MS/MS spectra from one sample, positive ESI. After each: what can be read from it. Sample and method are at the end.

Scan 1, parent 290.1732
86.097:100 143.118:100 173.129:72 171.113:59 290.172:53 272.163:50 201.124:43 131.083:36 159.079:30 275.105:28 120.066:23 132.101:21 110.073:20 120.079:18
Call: Main product ions: 173.129 C8H17N2O2+, 171.113 C8H15N2O2+, 143.118 C7H15N2O+, 86.097 C5H12N+. C12H24N3O5+; most likely C12H23N3O5 as [M+H]+. No structure assigned. Retention 102 s.

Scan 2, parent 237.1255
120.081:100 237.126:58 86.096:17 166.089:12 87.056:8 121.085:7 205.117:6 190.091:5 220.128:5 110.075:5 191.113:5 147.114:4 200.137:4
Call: Fragments: 166.089 C9H12NO2+, 120.081 C8H10N+, 87.056 C3H7N2O+, 86.096 C5H12N+. C12H17N2O3+; most likely C12H16N2O3 as [M+H]+. No structure assigned. Class: Carboxylic acids and derivatives. Retention 104 s.

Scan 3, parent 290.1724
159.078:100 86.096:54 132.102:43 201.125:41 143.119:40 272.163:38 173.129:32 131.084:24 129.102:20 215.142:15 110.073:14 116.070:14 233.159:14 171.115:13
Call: Fragment formulas: 159.078 C6H11N2O3+, 132.102 C6H14NO2+, 86.096 C5H12N+. C12H24N3O5+; most likely C12H23N3O5 as [M+H]+. No structure assigned. Retention 104 s.

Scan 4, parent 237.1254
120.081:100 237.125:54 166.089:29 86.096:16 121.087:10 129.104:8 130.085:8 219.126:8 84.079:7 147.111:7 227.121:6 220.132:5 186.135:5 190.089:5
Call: Peaks explained: 166.089 C9H12NO2+, 129.104 C6H13N2O+, 120.081 C8H10N+, 86.096 C5H12N+. C12H17N2O3+; most likely C12H16N2O3 as [M+H]+. No structure assigned. Retention 105 s.

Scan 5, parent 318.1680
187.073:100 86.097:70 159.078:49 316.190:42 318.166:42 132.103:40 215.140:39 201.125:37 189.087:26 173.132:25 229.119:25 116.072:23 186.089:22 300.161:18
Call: Fragments: 187.073 C7H11N2O4+, 159.078 C6H11N2O3+, 86.097 C5H12N+. C13H24N3O6+; most likely C13H23N3O6 as [M+H]+. No structure assigned. Retention 105 s.

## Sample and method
Sample origin: Mus musculus
Acquired on: maXis
Preparation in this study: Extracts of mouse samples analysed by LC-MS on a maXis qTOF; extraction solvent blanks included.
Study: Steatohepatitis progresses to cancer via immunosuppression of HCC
